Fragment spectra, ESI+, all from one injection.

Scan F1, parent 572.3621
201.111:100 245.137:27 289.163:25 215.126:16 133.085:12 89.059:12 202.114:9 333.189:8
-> C26H54NO12+; most likely C26H50O12 as [M+NH4]+. No structure assigned. Estimated probability 0.92. RT 5.4 min.
Peak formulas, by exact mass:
  289.163 C14H25O6+
  245.137 C12H21O5+
  215.126 C11H19O4+
  201.111 C10H17O4+
  133.085 C6H13O3+
  89.059 C4H9O2+

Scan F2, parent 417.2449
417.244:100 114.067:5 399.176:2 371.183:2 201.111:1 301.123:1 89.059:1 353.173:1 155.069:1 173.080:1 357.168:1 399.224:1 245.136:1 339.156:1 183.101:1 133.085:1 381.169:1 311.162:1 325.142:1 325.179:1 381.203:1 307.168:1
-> C19H38NaO8+; most likely C19H38O8 as [M+Na]+. No structure assigned. This ion alone may not settle the call. Estimated probability 0.92. RT 6.0 min.
Peak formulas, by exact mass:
  417.244 C19H38NaO8+ precursor
  301.123 C12H22NaO7+
  245.136 C12H21O5+
  201.111 C10H17O4+
  183.101 C10H15O3+
  173.080 C8H13O4+
  155.069 C8H11O3+
  133.085 C6H13O3+
  89.059 C4H9O2+

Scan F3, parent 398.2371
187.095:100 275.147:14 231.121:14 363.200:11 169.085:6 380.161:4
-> C17H36NO9+; most likely C17H32O9 as [M+NH4]+. No structure assigned. Estimated probability 0.95. RT 4.5 min.
Peak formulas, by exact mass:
  363.200 C17H31O8+
  187.095 C9H15O4+
  169.085 C9H13O3+
Candidates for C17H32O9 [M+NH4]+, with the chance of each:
  O=C(O)CCCCCC(=O)OCCOCCOCCOCCOCCO (in silico) (0.16)
  not listed (0.84)

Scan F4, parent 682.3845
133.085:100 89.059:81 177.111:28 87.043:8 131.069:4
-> C28H60NO17+; most likely C28H56O17 as [M+NH4]+. No structure assigned. Class: Organooxygen compounds. Estimated probability 0.94. RT 3.6 min.
Peak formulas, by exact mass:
  177.111 C8H17O4+
  133.085 C6H13O3+
  131.069 C6H11O3+
  89.059 C4H9O2+
  87.043 C4H7O2+
Candidates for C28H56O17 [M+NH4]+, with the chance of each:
  OCCOCCOCCOCCOCCOCCOCCOCCOCCOCCOCCOC1OC(CO)C(O)C(O)C1O (in silico) (0.16)
  not listed (0.84)

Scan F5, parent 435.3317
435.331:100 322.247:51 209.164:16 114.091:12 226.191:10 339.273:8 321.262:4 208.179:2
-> Ion formula probably C24H43N4O3+. Estimated probability 0.57. RT 3.9 min.
Peak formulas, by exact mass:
  435.331 C24H43N4O3+ precursor
  339.273 C18H35N4O2+
  322.247 C18H32N3O2+
  321.262 C18H33N4O+
  226.191 C12H24N3O+
  209.164 C12H21N2O+
  208.179 C12H22N3+
  114.091 C6H12NO+

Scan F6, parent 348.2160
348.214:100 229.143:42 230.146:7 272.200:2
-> Ion formula probably C20H30NO4+. Estimated probability 0.85. RT 4.1 min.
Peak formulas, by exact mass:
  348.214 C20H30NO4+ precursor
  272.200 C18H26NO+
  229.143 C12H21O4+

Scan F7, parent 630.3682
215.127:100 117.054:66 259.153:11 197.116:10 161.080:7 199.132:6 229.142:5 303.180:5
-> C28H56NO14+; most likely C28H52O14 as [M+NH4]+. No structure assigned. Estimated probability 0.98. RT 6.7 min.
Peak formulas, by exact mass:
  303.180 C15H27O6+
  259.153 C13H23O5+
  229.142 C12H21O4+
  215.127 C11H19O4+
  199.132 C11H19O3+
  197.116 C11H17O3+
  161.080 C7H13O4+
  117.054 C5H9O3+
Candidates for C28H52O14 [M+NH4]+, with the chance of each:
  COC(=O)COCCOCCOCCOCCOCCOCCOCCOCCOC(=O)CCCCCCCC(=O)O (in silico) (0.13)
  not listed (0.87)

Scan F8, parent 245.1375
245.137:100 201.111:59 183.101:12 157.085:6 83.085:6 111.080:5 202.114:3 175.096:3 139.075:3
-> The ion is C12H21O5+. Estimated probability 0.97. RT 4.4 min.
Peak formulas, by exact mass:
  245.137 C12H21O5+ precursor
  201.111 C10H17O4+
  183.101 C10H15O3+
  175.096 C8H15O4+
  157.085 C8H13O3+
  139.075 C8H11O2+
  111.080 C7H11O+
  83.085 C6H11+
Candidates, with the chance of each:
  1,4,7-trioxacyclopentadecane-8,15-dione, O=C1CCCCCCC(=O)OCCOCCO1 as [M+H]+ (0.35)
  bis(2-hydroxyethyl) octanedioate, O=C(CCCCCCC(=O)OCCO)OCCO as [M+H-H2O]+ (0.08)
  not listed (0.57)

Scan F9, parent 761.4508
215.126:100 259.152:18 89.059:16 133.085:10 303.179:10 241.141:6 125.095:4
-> The ion is C35H69O17+. Estimated probability 0.94. RT 6.3 min.
Peak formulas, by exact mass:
  303.179 C15H27O6+
  259.152 C13H23O5+
  241.141 C13H21O4+
  215.126 C11H19O4+
  133.085 C6H13O3+
  125.095 C8H13O+
  89.059 C4H9O2+

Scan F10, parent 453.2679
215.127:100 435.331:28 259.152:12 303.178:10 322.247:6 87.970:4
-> C21H41O10+; most likely C21H40O10 as [M+H]+. No structure assigned. Estimated probability 0.95. RT 5.7 min.
Peak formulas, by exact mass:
  303.178 C15H27O6+
  259.152 C13H23O5+
  215.127 C11H19O4+
Candidates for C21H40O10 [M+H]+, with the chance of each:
  O=C(CCCCCCCC(=O)OCCOCCOCCO)OCCOCCOCCO (in silico) (0.09)
  O=C(O)CCCCCCCC(=O)OCCOCCOCCOCCOCCOCCO (in silico) (0.04)
  not listed (0.87)

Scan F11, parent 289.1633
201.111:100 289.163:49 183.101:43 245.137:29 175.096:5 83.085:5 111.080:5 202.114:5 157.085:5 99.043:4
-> C14H25O6+; most likely C14H24O6 as [M+H]+. No structure assigned. Estimated probability 0.96. RT 4.7 min.
Peak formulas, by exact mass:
  289.163 C14H25O6+ precursor
  245.137 C12H21O5+
  201.111 C10H17O4+
  183.101 C10H15O3+
  175.096 C8H15O4+
  157.085 C8H13O3+
  111.080 C7H11O+
  99.043 C5H7O2+
  83.085 C6H11+
Candidates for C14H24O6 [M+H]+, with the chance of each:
  O=C1CCCCCCC(=O)OCCOCCOCCO1 (in silico) (0.16)
  not listed (0.84)

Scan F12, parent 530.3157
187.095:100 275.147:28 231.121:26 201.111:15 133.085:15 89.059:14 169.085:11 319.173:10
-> C23H48NO12+; most likely C23H44O12 as [M+NH4]+. No structure assigned. Estimated probability 0.97. RT 5.0 min.
Peak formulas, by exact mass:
  275.147 C13H23O6+
  231.121 C11H19O5+
  201.111 C10H17O4+
  187.095 C9H15O4+
  169.085 C9H13O3+
  133.085 C6H13O3+
  89.059 C4H9O2+
Candidates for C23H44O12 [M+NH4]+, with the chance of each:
  O=C(O)CCCCCC(=O)OCCOCCOCCOCCOCCOCCOCCOCCO (in silico) (0.16)
  not listed (0.84)

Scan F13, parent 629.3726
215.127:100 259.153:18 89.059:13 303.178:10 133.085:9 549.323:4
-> C29H57O14+; most likely C29H56O14 as [M+H]+. No structure assigned. Estimated probability 0.94. RT 6.1 min.
Peak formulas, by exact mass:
  549.323 C27H49O11+
  303.178 C15H27O6+
  259.153 C13H23O5+
  215.127 C11H19O4+
  133.085 C6H13O3+
  89.059 C4H9O2+
Candidates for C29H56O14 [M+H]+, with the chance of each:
  O=C(O)CCCCCCCC(=O)OCCOCCOCCOCCOCCOCCOCCOCCOCCOCCO (in silico) (0.14)
  O=C(CCCCCCCC(=O)OCCOCCOCCOCCOCCO)OCCOCCOCCOCCOCCO (in silico) (0.03)
  O=C(CCCCCCCC(=O)OCCOCCOCCOCCOCCOCCO)OCCOCCOCCOCCO (in silico) (0.03)
  not listed (0.80)

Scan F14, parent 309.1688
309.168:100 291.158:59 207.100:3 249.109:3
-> C17H25O5+; most likely C17H24O5 as [M+H]+. No structure assigned. Estimated probability 0.95. RT 8.0 min.
Peak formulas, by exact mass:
  309.168 C17H25O5+ precursor
  291.158 C17H23O4+
  207.100 C12H15O3+

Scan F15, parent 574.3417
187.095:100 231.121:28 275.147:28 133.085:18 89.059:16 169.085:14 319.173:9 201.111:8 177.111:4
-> C25H52NO13+; most likely C25H48O13 as [M+NH4]+. No structure assigned. Estimated probability 0.95. RT 5.1 min.
Peak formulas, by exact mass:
  275.147 C13H23O6+
  231.121 C11H19O5+
  201.111 C10H17O4+
  187.095 C9H15O4+
  177.111 C8H17O4+
  169.085 C9H13O3+
  133.085 C6H13O3+
  89.059 C4H9O2+
Candidates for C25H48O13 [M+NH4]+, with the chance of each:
  O=C(O)CCCCCC(=O)OCCOCCOCCOCCOCCOCCOCCOCCOCCO (in silico) (0.19)
  not listed (0.81)

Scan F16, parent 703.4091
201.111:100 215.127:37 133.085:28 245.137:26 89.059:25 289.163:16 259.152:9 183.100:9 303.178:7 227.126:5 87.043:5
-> The ion is C32H63O16+. Estimated probability 0.93. RT 5.8 min.
Peak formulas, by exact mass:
  303.178 C15H27O6+
  289.163 C14H25O6+
  259.152 C13H23O5+
  245.137 C12H21O5+
  227.126 C12H19O4+
  215.127 C11H19O4+
  201.111 C10H17O4+
  183.100 C10H15O3+
  133.085 C6H13O3+
  89.059 C4H9O2+
  87.043 C4H7O2+

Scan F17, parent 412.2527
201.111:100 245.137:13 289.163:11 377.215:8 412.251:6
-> C18H38NO9+; most likely C18H34O9 as [M+NH4]+. No structure assigned. Estimated probability 0.93. RT 5.1 min.
Peak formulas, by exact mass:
  412.251 C18H38NO9+ precursor
  377.215 C18H33O8+
  201.111 C10H17O4+
Candidates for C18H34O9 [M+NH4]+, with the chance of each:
  O=C(O)CCCCCCC(=O)OCCOCCOCCOCCOCCO (in silico) (0.20)
  not listed (0.80)

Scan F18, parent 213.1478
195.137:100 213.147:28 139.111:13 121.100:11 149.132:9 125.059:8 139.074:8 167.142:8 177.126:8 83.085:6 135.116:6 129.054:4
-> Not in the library, but it fragments like Loliolide (CC1(C)CC(O)CC2(C)OC(=O)C=C12) offset by +16.0313 = +CH4. Formula C12H20O3, [M+H]+. The link is tentative. RT 7.5 min.
Peak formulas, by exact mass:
  213.147 C12H21O3+ precursor
  195.137 C12H19O2+
  177.126 C12H17O+
  167.142 C11H19O+
  149.132 C11H17+
  139.111 C9H15O+
  139.074 C8H11O2+
  135.116 C10H15+
  121.100 C9H13+

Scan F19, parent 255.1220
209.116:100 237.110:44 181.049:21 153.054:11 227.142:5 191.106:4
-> The ion is C13H19O5+. Estimated probability 1.00. RT 8.1 min.
Peak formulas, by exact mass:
  237.110 C13H17O4+
  209.116 C12H17O3+
  191.106 C12H15O2+
  181.049 C9H9O4+
  153.054 C8H9O3+

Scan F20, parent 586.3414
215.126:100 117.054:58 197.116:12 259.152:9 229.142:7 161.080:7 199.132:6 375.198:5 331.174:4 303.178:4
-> C26H52NO13+; most likely C26H48O13 as [M+NH4]+. No structure assigned. Estimated probability 0.99. RT 6.7 min.
Peak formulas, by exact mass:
  303.178 C15H27O6+
  259.152 C13H23O5+
  229.142 C12H21O4+
  215.126 C11H19O4+
  199.132 C11H19O3+
  197.116 C11H17O3+
  161.080 C7H13O4+
  117.054 C5H9O3+

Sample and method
Source given for the study: environmental samples
Acquired on: LTQ Orbitrap Elite
Sample: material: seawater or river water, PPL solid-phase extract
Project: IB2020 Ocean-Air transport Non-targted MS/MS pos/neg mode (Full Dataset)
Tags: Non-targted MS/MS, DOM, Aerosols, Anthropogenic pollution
